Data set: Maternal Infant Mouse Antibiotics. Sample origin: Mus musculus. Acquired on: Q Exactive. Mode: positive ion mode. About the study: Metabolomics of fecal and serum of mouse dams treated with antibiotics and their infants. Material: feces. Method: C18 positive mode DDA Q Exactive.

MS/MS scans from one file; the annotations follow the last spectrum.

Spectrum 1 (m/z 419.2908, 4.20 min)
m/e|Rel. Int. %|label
419.2896|36|C24H39N2O4+ precursor
402.2824|29|
401.2807|100|C24H37N2O3+
271.1701|20|C18H23O2+
253.1593|43|
243.1747|29|C17H23O+
225.1642|25|C17H21+
201.0912|17|C13H13O2+
189.1277|40|C13H17O+
187.1118|19|C13H15O+
175.1121|17|C12H15O+
175.0755|17|C11H11O2+
169.1012|22|C13H13+
159.1174|23|C12H15+
151.0755|18|C9H11O2+
149.0964|88|C10H13O+
147.1175|30|C11H15+
147.0806|42|C10H11O+
145.1016|23|C11H13+
133.1016|24|C10H13+
131.1182|54|C6H15N2O+
131.0859|18|C10H11+
126.0221|20|
121.1014|43|C9H13+
119.0857|30|C9H11+
114.0916|100|C6H12NO+
112.0759|41|C6H10NO+
109.1014|33|C8H13+
107.0857|47|C8H11+
95.0857|45|C7H11+
93.0701|49|C7H9+
81.0702|48|C6H9+
79.0545|29|C6H7+
72.0812|24|C4H10N+
70.0656|84|C4H8N+
67.0547|49|C5H7+
Spectrum 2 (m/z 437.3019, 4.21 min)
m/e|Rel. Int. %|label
420.2942|6|
419.2911|22|C24H39N2O4+
402.2844|7|
401.2807|35|C24H37N2O3+
342.2437|7|C22H32NO2+
273.1856|13|C18H25O2+
255.1749|7|
245.1905|12|C17H25O+
227.1798|5|C17H23+
203.1068|5|C13H15O2+
189.1277|6|C13H17O+
175.1122|10|C12H15O+
175.0757|9|C11H11O2+
171.1171|5|C13H15+
163.0757|10|C10H11O2+
161.0967|5|C11H13O+
151.0757|8|C9H11O2+
149.0964|13|C10H13O+
147.1125|6|C6H15N2O2+
147.0808|12|C10H11O+
135.0807|6|C9H11O+
131.0857|6|C10H11+
129.1025|27|C6H13N2O+
129.0701|5|C10H9+
123.1171|7|C9H15+
119.0859|5|C9H11+
112.0759|52|C6H10NO+
109.1014|8|C8H13+
107.0857|6|C8H11+
95.0857|7|C7H11+
93.0701|5|C7H9+
81.0702|16|C6H9+
71.0689|5|
70.0656|100|C4H8N+
69.0704|6|C5H9+
67.0547|14|C5H7+
Spectrum 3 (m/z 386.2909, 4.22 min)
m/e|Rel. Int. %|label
386.2906|100|C21H40NO5+ precursor
352.3209|3|
327.2171|5|C18H31O5+
299.1756|5|
192.1025|3|
189.1638|3|
184.1781|3|
183.1748|17|C12H23O+
166.1676|3|
165.1641|19|C12H21+
164.1074|5|C10H14NO+
161.1328|4|
145.0498|3|
144.1022|7|C7H14NO2+
136.1123|5|C9H14N+
135.1170|4|C10H15+
133.1013|3|
126.0221|11|
123.1170|16|C9H15+
121.1013|3|
110.1047|7|
109.1014|69|C8H13+
109.0651|3|
107.0857|5|C8H11+
97.1014|10|C7H13+
96.0889|5|
95.0857|90|C7H11+
93.0700|5|C7H9+
85.0287|23|C4H5O2+
83.0858|31|C6H11+
81.0702|28|C6H9+
80.0497|3|
69.0704|6|C5H9+
67.0547|19|C5H7+
60.0813|21|C3H10N+
55.0548|7|C4H7+
Spectrum 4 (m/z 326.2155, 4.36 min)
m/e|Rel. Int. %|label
311.2036|23|
251.1828|10|C16H27S+
219.1747|8|C15H23O+
191.1799|13|C14H23+
175.1122|9|C12H15O+
171.1205|8|C10H19S+
161.1328|10|C12H17+
159.1172|8|C12H15+
157.1049|13|C9H17S+
149.1327|39|C11H17+
149.0962|11|C10H13O+
147.1171|13|C11H15+
141.0372|12|C7H9OS+
137.1327|18|C10H17+
135.1168|21|C10H15+
133.1012|12|C10H13+
127.0215|13|C6H7OS+
123.1170|30|C9H15+
123.0806|8|C8H11O+
122.0272|33|C3H8NO2S+
121.1013|40|C9H13+
119.0859|10|C9H11+
113.0421|8|C6H9S+
109.1014|45|C8H13+
107.0856|27|C8H11+
97.1013|11|C7H13+
97.0650|8|C6H9O+
95.0857|70|C7H11+
93.0700|30|C7H9+
83.0857|17|C6H11+
82.0735|11|
81.0702|100|C6H9+
79.0545|13|C6H7+
69.0703|33|C5H9+
67.0547|28|C5H7+
57.0705|14|C4H9+
Spectrum 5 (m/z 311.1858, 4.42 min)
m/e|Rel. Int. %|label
311.1857|7|C17H27O5+ precursor
293.2113|4|
293.1756|9|C17H25O4+
279.2323|8|
275.2013|4|
255.1234|18|C13H19O5+
238.1158|12|
237.1126|85|C13H17O4+
210.1208|11|
209.1176|100|C12H17O3+
191.1070|4|C12H15O2+
163.1118|5|C11H15O+
153.0550|7|C8H9O3+
149.1327|5|C11H17+
149.0962|3|
147.1171|4|C11H15+
139.1122|4|C9H15O+
135.1169|6|C10H15+
133.1014|5|C10H13+
125.0963|4|
121.1014|6|C9H13+
120.0811|3|
119.0858|3|
113.0962|5|C7H13O+
109.1015|9|C8H13+
107.0857|4|
105.0701|5|C8H9+
99.0805|7|C6H11O+
95.0856|17|C7H11+
93.0701|6|C7H9+
83.0858|6|C6H11+
81.0702|14|C6H9+
71.0859|5|C5H11+
69.0703|4|C5H9+
67.0547|8|C5H7+
57.0705|16|C4H9+
Spectrum 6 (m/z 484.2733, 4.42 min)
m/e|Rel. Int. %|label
437.2657|9|
359.2589|6|C23H35O3+
293.2123|13|C18H29O3+
276.2049|6|
275.2015|15|C18H27O2+
205.1223|7|C13H17O2+
192.0655|15|C10H10NO3+
191.1069|26|C12H15O2+
189.1277|8|C13H17O+
175.1121|15|C12H15O+
174.0551|11|C10H8NO2+
161.1327|8|C12H17+
161.0963|6|C11H13O+
152.0791|6|
151.0757|100|C9H11O2+
149.0964|8|C10H13O+
147.1172|7|C11H15+
146.0603|20|C9H8NO+
135.1171|9|C10H15+
135.0806|9|C9H11O+
133.1014|7|C10H13+
133.0861|8|
131.0858|7|C10H11+
126.0222|58|C2H8NO3S+
123.1169|13|C9H15+
121.1014|9|C9H13+
109.1015|11|C8H13+
95.0858|17|C7H11+
93.0701|8|C7H9+
91.8921|5|
91.0544|6|C7H7+
89.0599|5|
81.0702|14|C6H9+
69.0703|7|C5H9+
67.0546|7|C5H7+
59.0497|9|C3H7O+
Spectrum 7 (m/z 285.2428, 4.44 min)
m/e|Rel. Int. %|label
268.2640|20|
235.2059|39|C16H27O+
217.1954|60|C16H25+
175.1484|16|
165.1275|17|
161.1327|35|
153.1276|18|C10H17O+
151.1484|16|C11H19+
151.1117|15|C10H15O+
149.1327|13|C11H17+
147.1170|36|C11H15+
139.1120|25|C9H15O+
137.1326|15|C10H17+
135.1170|76|C10H15+
133.1013|40|C10H13+
125.0963|14|C8H13O+
123.1170|31|C9H15+
121.1013|76|C9H13+
119.0856|23|C9H11+
111.1170|29|C8H15+
111.0805|13|C7H11O+
109.1014|60|C8H13+
107.0857|29|C8H11+
105.0700|20|C8H9+
97.1013|74|C7H13+
97.0649|18|C6H9O+
95.0857|89|C7H11+
93.0700|36|C7H9+
91.0543|14|C7H7+
83.0858|80|C6H11+
81.0701|100|C6H9+
79.0546|19|C6H7+
69.0703|91|C5H9+
67.0546|44|C5H7+
57.0704|21|C4H9+
55.0548|38|C4H7+
Spectrum 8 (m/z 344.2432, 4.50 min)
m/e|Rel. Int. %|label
166.0946|11|
165.0913|100|C10H13O2+
164.0789|5|
163.1331|21|C8H19O3+
163.0756|16|C10H11O2+
147.0807|5|C10H11O+
137.0600|21|C8H9O2+
121.1014|2|
119.0858|7|C9H11+
109.1015|2|
107.0705|6|C4H11O3+
105.0337|11|C7H5O+
95.0857|3|
89.0599|7|
81.0702|3|
Spectrum 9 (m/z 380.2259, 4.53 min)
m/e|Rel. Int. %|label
380.2262|15|C21H34NO3S+ precursor
362.2158|3|
332.2218|3|
289.1803|5|C18H25O3+
271.1694|14|C18H23O2+
261.1854|2|
253.1588|4|C18H21O+
243.1752|3|
242.1578|10|C13H24NOS+
231.1611|9|
230.1577|68|C12H24NOS+
215.1066|4|
205.1223|4|
203.1068|6|C13H15O2+
194.1542|7|C12H20NO+
192.1103|5|
191.1069|40|C12H15O2+
188.1106|2|
187.1119|2|
182.1542|7|C11H20NO+
177.0913|8|C11H13O2+
175.1120|2|
172.0792|4|
163.0758|3|
152.0789|10|
151.0756|100|C9H11O2+
139.1120|13|C9H15O+
123.1169|4|
121.1013|4|
111.1170|10|C8H15+
95.0856|5|C7H11+
93.0700|2|
92.0530|20|C3H10NS+
81.0701|4|C6H9+
75.0267|79|C3H7S+
69.0703|11|C5H9+
Spectrum 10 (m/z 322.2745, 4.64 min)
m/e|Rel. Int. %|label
322.2739|20|C20H36NO2+ precursor
273.1855|17|
217.0867|10|
200.1729|16|
199.1695|100|C12H23O2+
177.1645|8|C13H21+
167.0890|16|
166.0944|14|
165.1277|9|C11H17O+
165.0914|26|C10H13O2+
161.1325|9|C12H17+
159.1169|9|C12H15+
147.1171|10|C11H15+
145.1014|10|C11H13+
139.1119|12|C9H15O+
135.1170|13|C10H15+
133.1013|8|C10H13+
123.1171|17|C9H15+
123.0807|9|C8H11O+
121.1014|14|C9H13+
111.0809|9|C7H11O+
109.1013|20|C8H13+
109.0650|9|C7H9O+
107.0857|15|C8H11+
107.0492|8|C7H7O+
105.0700|9|C8H9+
97.1013|12|C7H13+
97.0651|9|C6H9O+
95.0857|25|C7H11+
93.0700|24|C7H9+
91.8916|9|
81.0703|28|C6H9+
69.0703|14|C5H9+
67.0547|13|C5H7+
62.0606|96|C2H8NO+
55.0548|12|C4H7+
Spectrum 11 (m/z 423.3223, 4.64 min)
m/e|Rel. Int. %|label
406.3145|14|
405.3120|49|C24H41N2O3+
291.2324|13|C19H31O2+
277.2163|17|C18H29O2+
189.1278|13|C13H17O+
175.1120|29|C12H15O+
163.1122|9|C11H15O+
163.0755|13|C10H11O2+
159.1172|14|C12H15+
151.0758|31|C9H11O2+
149.1327|13|C11H17+
149.0965|14|C10H13O+
147.0805|11|C10H11O+
145.1015|17|C11H13+
144.1025|9|C7H14NO2+
135.1169|13|C10H15+
135.0807|21|C9H11O+
131.1182|16|C6H15N2O+
126.0222|10|
125.0963|12|C8H13O+
121.1013|17|C9H13+
119.0859|11|C9H11+
114.0915|20|C6H12NO+
109.1014|15|C8H13+
107.0857|21|C8H11+
105.0702|12|C8H9+
100.0758|20|C5H10NO+
97.1014|10|C7H13+
95.0858|22|C7H11+
93.0701|26|C7H9+
90.9768|12|
84.0810|100|C5H10N+
81.0703|26|C6H9+
71.0860|10|C5H11+
69.0704|22|C5H9+
67.0547|19|C5H7+
Spectrum 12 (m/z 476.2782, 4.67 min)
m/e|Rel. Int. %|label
351.2504|10|
335.2593|43|C21H35O3+
205.1227|21|C13H17O2+
201.1644|9|C15H21+
193.0821|14|
191.1069|45|C12H15O2+
189.1275|35|C13H17O+
177.0912|10|C11H13O2+
175.1118|16|C12H15O+
173.1324|9|C13H17+
165.0914|28|C10H13O2+
159.1171|12|C12H15+
151.0756|100|C9H11O2+
149.1328|13|C11H17+
149.0964|29|C10H13O+
147.1172|18|C11H15+
135.1172|19|C10H15+
135.0804|20|C9H11O+
133.1015|25|C10H13+
123.1171|18|C9H15+
121.1014|24|C9H13+
119.0858|24|C9H11+
109.1015|36|C8H13+
107.0857|21|C8H11+
105.0701|10|C8H9+
99.0806|10|C6H11O+
97.0649|16|C6H9O+
95.0857|42|C7H11+
93.0701|16|C7H9+
91.8919|12|
91.0545|12|C7H7+
81.0702|35|C6H9+
69.0703|19|C5H9+
62.0605|15|C2H8NO+
57.0704|9|C4H9+
55.0548|11|C4H7+
Spectrum 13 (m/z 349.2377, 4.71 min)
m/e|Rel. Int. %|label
349.2365|78|C21H33O4+ precursor
275.2010|28|C18H27O2+
220.1783|18|
219.1748|100|C15H23O+
165.0913|9|C10H13O2+
161.1328|8|C12H17+
159.1172|11|C12H15+
151.0967|16|C6H15O4+
151.0755|16|C9H11O2+
147.1172|13|C11H15+
145.1015|15|C11H13+
135.1170|15|C10H15+
135.0807|9|C9H11O+
133.1015|35|C10H13+
131.0857|18|C10H11+
123.0808|8|C8H11O+
121.1015|16|C9H13+
119.0859|36|C9H11+
117.0700|17|C9H9+
109.1014|10|C8H13+
109.0650|10|C7H9O+
107.0856|15|C8H11+
105.0702|29|C8H9+
99.0444|11|C5H7O2+
97.1016|7|C7H13+
95.0858|22|C7H11+
93.0700|26|C7H9+
91.8917|9|
91.0544|24|C7H7+
90.9769|8|
83.0857|8|C6H11+
81.0701|34|C6H9+
79.0545|20|C6H7+
69.0703|10|C5H9+
67.0547|22|C5H7+
57.0340|31|C3H5O+
Spectrum 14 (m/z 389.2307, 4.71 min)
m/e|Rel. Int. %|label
389.2306|72|C21H34NaO5+ precursor
372.3120|5|
327.2554|4|
309.2427|8|C19H33O3+
307.7713|3|
296.2304|5|
295.2268|25|C18H31O3+
277.2166|8|C18H29O2+
261.2214|5|C18H29O+
167.0342|6|C8H7O4+
151.0755|4|
149.1327|4|C11H17+
149.0236|100|C8H5O3+
135.0808|3|
133.1017|5|C10H13+
132.0659|19|
128.1074|7|
123.1167|4|
121.1014|5|C9H13+
114.0917|5|
111.0809|3|
109.1015|8|C8H13+
107.0857|5|C8H11+
102.0550|5|
99.0805|4|C6H11O+
97.0649|4|C6H9O+
95.0857|11|C7H11+
93.0701|4|C7H9+
86.0603|15|
83.0859|5|C6H11+
81.0701|13|C6H9+
71.0860|20|C5H11+
69.0703|7|C5H9+
67.0546|5|C5H7+
58.0657|5|
57.0704|13|C4H9+
Spectrum 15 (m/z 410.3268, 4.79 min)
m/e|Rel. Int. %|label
358.2828|28|
357.2795|100|C24H37O2+
356.2672|8|
340.2724|4|
339.2691|16|C24H35O+
321.2583|8|C24H33+
275.2010|5|
261.1850|4|
247.1698|7|
244.2144|4|
243.2111|9|
229.1955|6|
221.1541|7|C14H21O2+
215.1798|11|C16H23+
203.1798|4|C15H23+
201.1640|4|C15H21+
195.1383|7|C12H19O2+
189.1640|6|C14H21+
187.1486|3|
181.1226|4|C11H17O2+
175.1483|7|C13H19+
167.1069|3|
163.1484|6|C12H19+
161.1327|8|C12H17+
149.1328|8|C11H17+
147.1172|7|C11H15+
135.1171|11|C10H15+
133.1015|5|C10H13+
121.1014|8|C9H13+
119.0858|4|C9H11+
109.1014|6|C8H13+
107.0857|7|C8H11+
95.0857|8|C7H11+
93.0701|4|
84.0810|21|
81.0702|10|C6H9+
Spectrum 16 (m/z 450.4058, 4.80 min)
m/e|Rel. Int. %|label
450.4062|47|C27H52N3O2+ precursor
334.3112|7|C22H40NO+
171.1494|2|
135.1172|2|
127.1122|2|
123.1172|3|
121.1013|3|
109.1014|5|C8H13+
104.1070|3|
101.0793|5|
100.0759|100|C5H10NO+
95.0856|2|
81.0701|5|C6H9+
72.0812|7|C4H10N+
69.0704|2|
67.0547|2|
61.0402|5|
50.0448|2|
Spectrum 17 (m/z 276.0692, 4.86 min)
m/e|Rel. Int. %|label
276.0693|78|C14H14NO3S+ precursor
245.0462|3|
244.0430|26|C13H10NO2S+
217.0511|4|
216.0482|32|C12H10NOS+
204.0479|6|C11H10NOS+
204.0281|3|
203.0354|12|
202.0323|100|C11H8NOS+
172.0764|7|C11H10NO+
171.0681|14|C11H9NO+•
169.0525|4|
158.0603|5|C10H8NO+
157.0498|3|
121.1014|3|
93.0700|3|
Spectrum 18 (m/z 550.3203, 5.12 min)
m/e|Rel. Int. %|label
332.1900|4|
219.1385|5|C14H19O2+
208.0642|3|
206.1257|9|
205.1226|77|C13H17O2+
203.1069|4|C13H15O2+
192.1101|10|
191.1068|78|C12H15O2+
187.1119|4|C13H15O+
177.0912|15|C11H13O2+
175.1124|3|
165.0912|5|C10H13O2+
163.1119|4|
152.0789|9|
151.1122|3|
151.0756|100|C9H11O2+
149.1327|5|C11H17+
147.1173|4|
135.1171|6|C10H15+
126.0222|48|C2H8NO3S+
123.1170|7|C9H15+
123.0806|3|
121.1014|6|C9H13+
119.0858|4|C9H11+
109.1015|10|C8H13+
107.0855|7|C8H11+
105.0700|3|
97.1014|4|C7H13+
95.0857|15|C7H11+
93.0700|4|
89.0599|3|
81.0702|8|C6H9+
69.0703|4|
67.0547|3|
59.0497|5|C3H7O+
55.0549|3|

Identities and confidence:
1 (419.2908): Composition C24H39N2O4+; not identified further.
2 (437.3019): Best ion formula, uncertain: C24H41N2O5+.
3 (386.2909): Composition C21H40NO5+; not identified further.
4 (326.2155): Likely formula C18H31NO2S ([M+H]+, ion C18H32NO2S+).
Possible structures for C18H31NO2S [M+H]+ (probability): 0.21 S-farnesylcysteine, CC(C)=CCCC(C)=CCCC(C)=CCSCC(N)C(=O)O | 0.05 CC(C)=CCCC(C)=CCCC(C)=CCNC(CS)C(=O)O | 0.74 not listed
5 (311.1858): Composition C17H27O5+; not identified further.
6 (484.2733): Likely formula C25H41NO6S ([M+H]+, ion C25H42NO6S+).
Possible structures for C25H41NO6S [M+H]+ (probability): 0.11 Cc1c(O)cc2c(c1C)OC(C)(CCCC(C)CCCC(C)C(=O)NCCS(=O)(=O)O)CC2 (in silico) | 0.89 not listed
7 (285.2428): Composition C17H33O3+; not identified further. Class: Fatty Acyls.
8 (344.2432): Likely formula C18H30O5 ([M+NH4]+, ion C18H34NO5+).
9 (380.2259): Likely formula C21H33NO3S ([M+H]+, ion C21H34NO3S+). Class: Benzopyrans.
Possible structures for C21H33NO3S [M+H]+ (probability): 0.21 CSCCNC(=O)C(C)CCCC1(C)CCc2cc(O)c(C)c(C)c2O1 (in silico) | 0.79 not listed
10 (322.2745): N-acylethanolamine; NAE 18:3; C20H35NO2; [M+H]+. Double-bond position and branching are not determined.
11 (423.3223): Best ion formula, uncertain: C24H43N2O4+.
12 (476.2782): LPE 18:3, C23H42NO7P, [M+H]+; lysophosphatidylethanolamine by its class-specific fragments. The chain is known only by its carbons and double bonds.
13 (349.2377): Composition C21H33O4+; not identified further.
14 (389.2307): Composition C21H34NaO5+; not identified further. Another ion of the same compound would help confirm this.
15 (410.3268): Composition C24H44NO4+; not identified further.
16 (450.4058): Likely formula C27H51N3O2 ([M+H]+, ion C27H52N3O2+).
Possible structures for C27H51N3O2 [M+H]+ (probability): 0.15 CCCCCC=CCC=CCCCCCCCC(=O)NCCCCNCCCNC(C)=O (in silico) | 0.85 not listed
17 (276.0692): Composition C14H14NO3S+; not identified further.
18 (550.3203): Likely formula C30H47NO6S ([M+H]+, ion C30H48NO6S+).
